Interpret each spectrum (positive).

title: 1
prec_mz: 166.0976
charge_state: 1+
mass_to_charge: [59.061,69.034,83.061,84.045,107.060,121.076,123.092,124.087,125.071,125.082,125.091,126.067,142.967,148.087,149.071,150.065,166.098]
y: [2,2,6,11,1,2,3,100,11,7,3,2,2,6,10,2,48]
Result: Composition C8H12N3O+; not identified further. (p = 0.99). RT = 359 s.
Annotated peaks: 166.098 C8H12N3O+ (precursor); 149.071 C8H9N2O+; 148.087 C8H10N3+; 125.071 C6H9N2O+; 124.087 C6H10N3+; 84.045 C4H6NO+; 83.061 C4H7N2+

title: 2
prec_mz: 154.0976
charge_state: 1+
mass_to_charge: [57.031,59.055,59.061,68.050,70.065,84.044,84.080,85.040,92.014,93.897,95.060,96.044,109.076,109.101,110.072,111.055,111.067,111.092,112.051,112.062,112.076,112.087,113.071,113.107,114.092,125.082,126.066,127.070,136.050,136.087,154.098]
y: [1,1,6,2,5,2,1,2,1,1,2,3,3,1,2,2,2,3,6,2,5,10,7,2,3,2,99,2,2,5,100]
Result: Composition C7H12N3O+; not identified further. (p = 1.00). RT = 362 s.
Annotated peaks: 154.098 C7H12N3O+ (precursor); 136.087 C7H10N3+; 126.066 C5H8N3O+; 113.071 C5H9N2O+; 112.087 C5H10N3+; 112.076 C6H10NO+; 112.051 C4H6N3O+; 70.065 C4H8N+; 59.061 C2H7N2+

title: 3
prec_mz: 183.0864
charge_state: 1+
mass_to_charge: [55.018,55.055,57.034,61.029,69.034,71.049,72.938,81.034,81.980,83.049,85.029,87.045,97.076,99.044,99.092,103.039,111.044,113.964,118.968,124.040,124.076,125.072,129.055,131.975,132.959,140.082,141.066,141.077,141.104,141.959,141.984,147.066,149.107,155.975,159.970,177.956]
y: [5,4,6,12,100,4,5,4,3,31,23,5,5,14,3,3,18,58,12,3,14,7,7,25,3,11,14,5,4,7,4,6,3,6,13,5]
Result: C6H15O6+; most likely C6H14O6 as [M+H]+. No structure assigned. (p = 0.98). RT = 364 s.
Chance of each structure for C6H14O6 [M+H]+: 0.47 Mannitol, OCC(O)C(O)C(O)C(O)CO; 0.53 something else
Annotated peaks: 147.066 C6H11O4+; 129.055 C6H9O3+; 111.044 C6H7O2+; 99.044 C5H7O2+; 87.045 C4H7O2+; 85.029 C4H5O2+; 83.049 C5H7O+; 69.034 C4H5O+; 61.029 C2H5O2+; 57.034 C3H5O+; 55.055 C4H7+; 55.018 C3H3O+

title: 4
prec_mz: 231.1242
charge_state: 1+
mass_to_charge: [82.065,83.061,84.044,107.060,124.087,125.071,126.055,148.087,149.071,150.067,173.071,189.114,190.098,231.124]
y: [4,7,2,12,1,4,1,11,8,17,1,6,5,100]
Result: Composition C12H15N4O+; not identified further. (p = 1.00). RT = 365 s.
Annotated peaks: 231.124 C12H15N4O+ (precursor); 190.098 C10H12N3O+; 189.114 C10H13N4+; 173.071 C10H9N2O+; 150.067 C7H8N3O+; 149.071 C8H9N2O+; 148.087 C8H10N3+; 125.071 C6H9N2O+; 124.087 C6H10N3+; 107.060 C6H7N2+; 84.044 C4H6NO+; 83.061 C4H7N2+; 82.065 C5H8N+

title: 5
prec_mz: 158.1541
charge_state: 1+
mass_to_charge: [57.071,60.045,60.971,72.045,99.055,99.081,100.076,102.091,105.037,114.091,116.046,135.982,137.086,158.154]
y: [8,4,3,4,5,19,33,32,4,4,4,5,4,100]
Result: C9H20NO+; most likely C9H19NO as [M+H]+. No structure assigned. (p = 0.91). RT = 368 s.
Chance of each structure for C9H19NO [M+H]+: 0.08 N,N-dibutylformamide, CCCCN(C=O)CCCC; 0.05 N-heptylacetamide, CCCCCCCNC(C)=O; 0.05 3-methyl-N-propylpentanamide, CCCNC(=O)CC(C)CC; 0.82 something else
Annotated peaks: 158.154 C9H20NO+ (precursor); 114.091 C6H12NO+; 102.091 C5H12NO+; 100.076 C5H10NO+; 99.081 C6H11O+; 72.045 C3H6NO+; 60.045 C2H6NO+; 57.071 C4H9+

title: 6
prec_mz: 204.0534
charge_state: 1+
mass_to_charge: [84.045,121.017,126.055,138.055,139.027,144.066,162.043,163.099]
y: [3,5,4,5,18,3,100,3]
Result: Composition C8H11KN3O+; not identified further. This ion alone may not settle the call. (p = 0.97). RT = 368 s.
Annotated peaks: 162.043 C6H9KN3+; 139.027 C4H8KN2O+; 121.017 C4H6KN2+

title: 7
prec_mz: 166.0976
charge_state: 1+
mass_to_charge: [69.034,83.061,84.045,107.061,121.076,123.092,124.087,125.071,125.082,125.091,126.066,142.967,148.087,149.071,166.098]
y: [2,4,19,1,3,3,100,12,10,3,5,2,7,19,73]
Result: Composition C8H12N3O+; not identified further. (p = 1.00). RT = 369 s.
Annotated peaks: 166.098 C8H12N3O+ (precursor); 149.071 C8H9N2O+; 148.087 C8H10N3+; 126.066 C5H8N3O+; 125.071 C6H9N2O+; 124.087 C6H10N3+; 84.045 C4H6NO+

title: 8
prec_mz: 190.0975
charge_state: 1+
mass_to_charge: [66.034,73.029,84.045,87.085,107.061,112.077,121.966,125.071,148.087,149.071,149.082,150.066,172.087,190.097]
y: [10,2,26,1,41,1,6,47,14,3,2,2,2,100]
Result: C10H12N3O+; most likely C10H11N3O as [M+H]+. No structure assigned. (p = 0.70). RT = 369 s.
Chance of each structure for C10H11N3O [M+H]+: 0.12 Cc1cc(C)n2c(=O)cc(C)nc2n1 (in silico); 0.88 something else
Annotated peaks: 190.097 C10H12N3O+ (precursor); 172.087 C10H10N3+; 149.071 C8H9N2O+; 148.087 C8H10N3+; 125.071 C6H9N2O+; 107.061 C6H7N2+; 84.045 C4H6NO+; 66.034 C4H4N+

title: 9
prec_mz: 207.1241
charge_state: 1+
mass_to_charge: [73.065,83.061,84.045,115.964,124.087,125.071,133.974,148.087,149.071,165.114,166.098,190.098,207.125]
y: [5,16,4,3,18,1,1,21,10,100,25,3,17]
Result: C10H15N4O+; most likely C10H14N4O as [M+H]+. No structure assigned. (p = 0.81). RT = 370 s.
Annotated peaks: 207.125 C10H15N4O+ (precursor); 166.098 C8H12N3O+; 165.114 C8H13N4+; 149.071 C8H9N2O+; 148.087 C8H10N3+; 124.087 C6H10N3+; 83.061 C4H7N2+; 73.065 C4H9O+

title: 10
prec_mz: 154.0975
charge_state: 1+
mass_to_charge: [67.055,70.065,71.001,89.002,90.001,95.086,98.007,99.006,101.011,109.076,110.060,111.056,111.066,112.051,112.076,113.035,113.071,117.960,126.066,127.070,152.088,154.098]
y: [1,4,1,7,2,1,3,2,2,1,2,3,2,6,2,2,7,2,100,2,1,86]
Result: Composition C7H12N3O+; not identified further. (p = 1.00). RT = 373 s.
Annotated peaks: 154.098 C7H12N3O+ (precursor); 126.066 C5H8N3O+; 113.071 C5H9N2O+; 112.051 C4H6N3O+

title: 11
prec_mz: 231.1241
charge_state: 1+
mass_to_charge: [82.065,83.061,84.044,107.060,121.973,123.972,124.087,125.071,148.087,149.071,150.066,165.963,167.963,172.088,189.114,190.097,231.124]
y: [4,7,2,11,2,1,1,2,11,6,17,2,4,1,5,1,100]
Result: C12H15N4O+; most likely C12H14N4O as [M+H]+. No structure assigned. (p = 0.95). RT = 375 s.
Chance of each structure for C12H14N4O [M+H]+: 0.06 Cc1cc(-n2c(C)nc(C)cc2=O)nc(C)n1 (in silico); 0.04 Cc1cc(N2N=C(C3CC3)CC2=O)nc(C)n1; 0.90 something else
Annotated peaks: 231.124 C12H15N4O+ (precursor); 190.097 C10H12N3O+; 189.114 C10H13N4+; 172.088 C10H10N3+; 150.066 C7H8N3O+; 149.071 C8H9N2O+; 148.087 C8H10N3+; 125.071 C6H9N2O+; 124.087 C6H10N3+; 107.060 C6H7N2+; 84.044 C4H6NO+; 83.061 C4H7N2+; 82.065 C5H8N+

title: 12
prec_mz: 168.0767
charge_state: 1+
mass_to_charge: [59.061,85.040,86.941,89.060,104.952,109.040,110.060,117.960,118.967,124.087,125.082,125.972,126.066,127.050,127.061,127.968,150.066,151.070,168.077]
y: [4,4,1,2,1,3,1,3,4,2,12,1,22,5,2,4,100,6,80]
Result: C7H10N3O2+; most likely C7H9N3O2 as [M+H]+. No structure assigned. (p = 0.97). RT = 379 s.
Chance of each structure for C7H9N3O2 [M+H]+: 0.06 N-(6-methoxypyrimidin-4-yl)acetamide, COc1cc(NC(C)=O)ncn1; 0.04 CC(=O)c1c(N)nc(C)[nH]c1=O (in silico); 0.03 N-(2-methyl-6-oxo-1H-pyrimidin-4-yl)acetamide, CC(=O)Nc1cc(=O)[nH]c(C)n1 (in silico); 0.87 something else
Annotated peaks: 168.077 C7H10N3O2+ (precursor); 150.066 C7H8N3O+; 127.050 C5H7N2O2+; 126.066 C5H8N3O+; 85.040 C3H5N2O+; 59.061 C2H7N2+

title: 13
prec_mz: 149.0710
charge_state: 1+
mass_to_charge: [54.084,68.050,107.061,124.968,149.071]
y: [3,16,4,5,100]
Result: C8H9N2O+; most likely C8H8N2O as [M+H]+. No structure assigned. (p = 0.92). RT = 380 s.
Chance of each structure for C8H8N2O [M+H]+: 0.28 3-(1H-pyrrol-2-yl)-2H-oxazine, C1=CONC(c2ccc[nH]2)=C1; 0.10 1-pyrrol-1-yl-3H-pyrrol-2-one, O=C1CC=CN1n1cccc1; 0.07 2,3-dihydropyrido[1,2-a]pyrimidin-4-one, O=C1CCN=C2C=CC=CN12; 0.55 something else
Annotated peaks: 149.071 C8H9N2O+ (precursor); 107.061 C6H7N2+; 68.050 C4H6N+

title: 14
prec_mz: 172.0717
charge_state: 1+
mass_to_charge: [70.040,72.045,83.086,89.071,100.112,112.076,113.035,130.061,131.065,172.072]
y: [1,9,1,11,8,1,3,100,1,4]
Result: C6H10N3O3+; most likely C6H9N3O3 as [M+H]+. No structure assigned. (p = 0.91). RT = 395 s.
Chance of each structure for C6H9N3O3 [M+H]+: 0.11 1-[2-(nitromethylidene)imidazolidin-1-yl]ethanone, CC(=O)N1CCNC1=C[N+](=O)[O-]; 0.89 something else
Annotated peaks: 172.072 C6H10N3O3+ (precursor); 130.061 C4H8N3O2+; 89.071 C3H9N2O+; 72.045 C3H6NO+

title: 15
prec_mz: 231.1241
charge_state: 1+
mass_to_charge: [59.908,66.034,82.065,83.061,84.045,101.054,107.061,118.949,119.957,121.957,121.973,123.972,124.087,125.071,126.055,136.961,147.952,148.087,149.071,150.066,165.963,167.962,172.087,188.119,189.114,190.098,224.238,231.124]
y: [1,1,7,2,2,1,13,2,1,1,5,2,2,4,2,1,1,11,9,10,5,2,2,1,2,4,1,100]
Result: C12H15N4O+; most likely C12H14N4O as [M+H]+. No structure assigned. (p = 0.94). RT = 396 s.
Chance of each structure for C12H14N4O [M+H]+: 0.06 Cc1cc(-n2c(C)nc(C)cc2=O)nc(C)n1 (in silico); 0.04 Cc1cc(N2N=C(C3CC3)CC2=O)nc(C)n1; 0.90 something else
Annotated peaks: 231.124 C12H15N4O+ (precursor); 190.098 C10H12N3O+; 189.114 C10H13N4+; 188.119 C11H14N3+; 172.087 C10H10N3+; 150.066 C7H8N3O+; 149.071 C8H9N2O+; 148.087 C8H10N3+; 125.071 C6H9N2O+; 124.087 C6H10N3+; 107.061 C6H7N2+; 84.045 C4H6NO+; 83.061 C4H7N2+; 82.065 C5H8N+; 66.034 C4H4N+

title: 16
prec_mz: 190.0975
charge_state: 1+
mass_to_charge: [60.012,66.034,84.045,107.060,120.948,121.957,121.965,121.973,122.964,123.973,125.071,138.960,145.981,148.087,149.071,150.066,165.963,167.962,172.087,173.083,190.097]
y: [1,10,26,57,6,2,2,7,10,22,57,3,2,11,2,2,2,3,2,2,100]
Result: C10H12N3O+; most likely C10H11N3O as [M+H]+. No structure assigned. (p = 0.92). RT = 400 s.
Chance of each structure for C10H11N3O [M+H]+: 0.20 Cc1cc(C)n2c(=O)cc(C)nc2n1 (in silico); 0.80 something else
Annotated peaks: 190.097 C10H12N3O+ (precursor); 148.087 C8H10N3+; 125.071 C6H9N2O+; 107.060 C6H7N2+; 84.045 C4H6NO+; 66.034 C4H4N+

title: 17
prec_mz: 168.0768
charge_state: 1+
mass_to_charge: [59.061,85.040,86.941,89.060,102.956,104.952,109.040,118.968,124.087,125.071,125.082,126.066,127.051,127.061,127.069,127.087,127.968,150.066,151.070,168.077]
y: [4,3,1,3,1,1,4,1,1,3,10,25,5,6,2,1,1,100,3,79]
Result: C7H10N3O2+; most likely C7H9N3O2 as [M+H]+. No structure assigned. (p = 0.97). RT = 400 s.
Chance of each structure for C7H9N3O2 [M+H]+: 0.06 N-(6-methoxypyrimidin-4-yl)acetamide, COc1cc(NC(C)=O)ncn1; 0.04 CC(=O)c1c(N)nc(C)[nH]c1=O (in silico); 0.03 N-(2-methyl-6-oxo-1H-pyrimidin-4-yl)acetamide, CC(=O)Nc1cc(=O)[nH]c(C)n1 (in silico); 0.87 something else
Annotated peaks: 168.077 C7H10N3O2+ (precursor); 150.066 C7H8N3O+; 127.051 C5H7N2O2+; 126.066 C5H8N3O+; 109.040 C5H5N2O+

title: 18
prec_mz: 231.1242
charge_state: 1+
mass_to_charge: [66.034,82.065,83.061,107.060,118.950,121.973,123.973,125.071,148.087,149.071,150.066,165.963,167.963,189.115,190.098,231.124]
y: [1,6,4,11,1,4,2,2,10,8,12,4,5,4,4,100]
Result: Composition C12H15N4O+; not identified further. (p = 0.97). RT = 406 s.
Annotated peaks: 231.124 C12H15N4O+ (precursor); 190.098 C10H12N3O+; 150.066 C7H8N3O+; 149.071 C8H9N2O+; 148.087 C8H10N3+; 125.071 C6H9N2O+; 107.060 C6H7N2+; 83.061 C4H7N2+; 82.065 C5H8N+; 66.034 C4H4N+

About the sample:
Source given for the study: environmental samples
Instrument: Q Exactive
Preparation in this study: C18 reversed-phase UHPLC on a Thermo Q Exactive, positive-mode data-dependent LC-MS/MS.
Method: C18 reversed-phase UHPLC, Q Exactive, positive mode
Study: EMP 500 Metabolomics
